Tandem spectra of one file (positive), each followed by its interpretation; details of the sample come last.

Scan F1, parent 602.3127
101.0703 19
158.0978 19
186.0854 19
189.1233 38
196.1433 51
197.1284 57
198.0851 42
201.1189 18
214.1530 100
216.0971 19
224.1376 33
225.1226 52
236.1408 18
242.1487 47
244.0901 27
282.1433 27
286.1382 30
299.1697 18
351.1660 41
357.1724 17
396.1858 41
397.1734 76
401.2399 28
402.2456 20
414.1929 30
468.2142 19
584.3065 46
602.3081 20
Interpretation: C25H44N7O10+; most likely C25H43N7O10 as [M+H]+. No structure assigned. Class: Carboxylic acids and derivatives. Elutes at 143 s.
Assigned peaks: 101.0703 C4H9N2O+ | 189.1233 C8H17N2O3+ | 196.1433 C10H18N3O+ | 197.1284 C10H17N2O2+ | 216.0971 C8H14N3O4+ | 225.1226 C11H17N2O3+ | 236.1408 C14H20O3+• | 242.1487 C11H20N3O3+ | 282.1433 C13H20N3O4+ | 286.1382 C12H20N3O5+ | 584.3065 C25H42N7O9+ (H2O lost) | 602.3081 C25H44N7O10+ (precursor)

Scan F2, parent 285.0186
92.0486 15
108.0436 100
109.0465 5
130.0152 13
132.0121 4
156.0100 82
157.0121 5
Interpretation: Sulfachloropyridazine, Nc1ccc(S(=O)(=O)Nc2ccc(Cl)nn2)cc1 or a close isomer (C10H9ClN4O2S, [M+H]+). Class: Benzene and substituted derivatives. Elutes at 162 s.
Assigned peaks: 92.0486 C6H6N+ (C4H4ClN3O2S lost) | 108.0436 C6H6NO+ (C4H4ClN3OS lost) | 130.0152 C4H5ClN3+ (C6H5NO2S lost) | 132.0121 C4H6NO2S+ (C6H4ClN3 lost)
Possible structures for C10H9ClN4O2S [M+H]+ (probability): Sulfachloropyridazine, Nc1ccc(S(=O)(=O)Nc2ccc(Cl)nn2)cc1: 0.50 | Sulfaclozine, Nc1ccc(S(=O)(=O)Nc2cncc(Cl)n2)cc1: 0.04 | something else: 0.46

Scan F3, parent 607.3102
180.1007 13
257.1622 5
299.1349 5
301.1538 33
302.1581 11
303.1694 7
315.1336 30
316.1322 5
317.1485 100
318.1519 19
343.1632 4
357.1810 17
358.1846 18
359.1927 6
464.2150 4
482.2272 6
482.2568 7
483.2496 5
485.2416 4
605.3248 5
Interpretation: C33H43N4O7+; most likely C33H42N4O7 as [M+H]+. No structure assigned. Class: Tetrapyrroles and derivatives. Elutes at 191 s.
Assigned peaks: 180.1007 C10H14NO2+ | 299.1349 C12H19N4O5+ | 301.1538 C17H21N2O3+ | 303.1694 C17H23N2O3+ | 315.1336 C17H19N2O4+ | 316.1322 C21H18NO2+ | 317.1485 C17H21N2O4+ | 357.1810 C20H25N2O4+ | 358.1846 C17H28NO7+ | 359.1927 C15H27N4O6+ | 464.2150 C26H30N3O5+ (C7H13NO2 lost) | 482.2272 C26H32N3O6+ (C7H11NO lost)
Possible structures for C33H42N4O7 [M+H]+ (probability): C=CC1=C(C)C(Cc2[nH]c(Cc3[nH]c(C=C4NC(=O)C(C)C4CC)c(C)c3CCC(=O)O)c(CC(O)C(=O)O)c2C)NC1=O: 0.08 | C=CC1=C(C)C(Cc2[nH]c(Cc3[nH]c(C=C4NC(=O)C(C)C4CCO)c(C)c3CCC(=O)O)c(CCC(=O)O)c2C)NC1=O: 0.04 | C=CC1=C(C)C(Cc2[nH]c(Cc3[nH]c(C=C4NC(=O)C(C)C4C(C)O)c(C)c3CCC(=O)O)c(CCC(=O)O)c2C)NC1=O: 0.04 | CC=C1C(=O)NC(Cc2[nH]c(Cc3[nH]c(C=C4NC(=O)C(C)C4CC)c(C)c3CCC(=O)O)c(CCC(=O)O)c2C)C1=CO: 0.03 | something else: 0.81

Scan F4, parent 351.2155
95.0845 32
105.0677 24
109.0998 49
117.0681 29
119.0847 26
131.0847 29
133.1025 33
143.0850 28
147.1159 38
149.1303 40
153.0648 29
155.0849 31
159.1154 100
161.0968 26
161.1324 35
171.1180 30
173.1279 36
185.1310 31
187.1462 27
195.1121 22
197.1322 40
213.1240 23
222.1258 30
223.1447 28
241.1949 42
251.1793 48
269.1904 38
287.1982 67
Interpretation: C20H31O5+; most likely C20H30O5 as [M+H]+. No structure assigned. Elutes at 192 s.
Assigned peaks: 95.0845 C7H11+ | 109.0998 C8H13+ | 119.0847 C9H11+ | 131.0847 C10H11+ | 143.0850 C11H11+ | 147.1159 C11H15+ | 155.0849 C12H11+ (C8H20O5 lost) | 159.1154 C12H15+ (C8H16O5 lost) | 161.0968 C11H13O+ (C9H18O4 lost) | 161.1324 C12H17+ (C8H14O5 lost) | 185.1310 C14H17+ (C6H14O5 lost) | 222.1258 C13H18O3+• | 241.1949 C18H25+ (C2H6O5 lost) | 251.1793 C19H23+ (CH8O5 lost) | 269.1904 C19H25O+ (CH6O4 lost) | 287.1982 C19H27O2+ (CH2O2 + H2O lost)
Possible structures for C20H30O5 [M+H]+ (probability): CC12CCC3C4(C)CCCC(C)(C(=O)O)C4CC(O)C3(C1)C(O)C2=O: 0.10 | CC1C2=CC(=O)OC2(O)CC2C1C(O)CC1C(C)(CO)CCCC21C: 0.08 | something else: 0.82

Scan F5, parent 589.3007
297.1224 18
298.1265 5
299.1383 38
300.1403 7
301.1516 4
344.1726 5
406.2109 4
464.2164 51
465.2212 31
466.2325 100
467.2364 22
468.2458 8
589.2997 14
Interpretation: C33H41N4O6+; most likely C33H40N4O6 as [M+H]+. No structure assigned. Class: Tetrapyrroles and derivatives. Elutes at 200 s.
Assigned peaks: 297.1224 C17H17N2O3+ | 299.1383 C17H19N2O3+ | 406.2109 C24H28N3O3+ (C9H13NO3 lost) | 464.2164 C26H30N3O5+ (C7H11NO lost) | 466.2325 C26H32N3O5+ (C7H9NO lost) | 468.2458 C26H34N3O5+ (C7H7NO lost) | 589.2997 C33H41N4O6+ (precursor)

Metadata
Organism: Homo sapiens
Mass spectrometer: maXis
Preparation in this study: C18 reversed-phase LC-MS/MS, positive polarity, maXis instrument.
Material: stool
Method: C18 LC-MS/MS, positive mode, maXis
Clinical group: inflammatory bowel disease
Title: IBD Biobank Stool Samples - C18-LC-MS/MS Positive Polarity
Keywords: Human, IBD, Stool
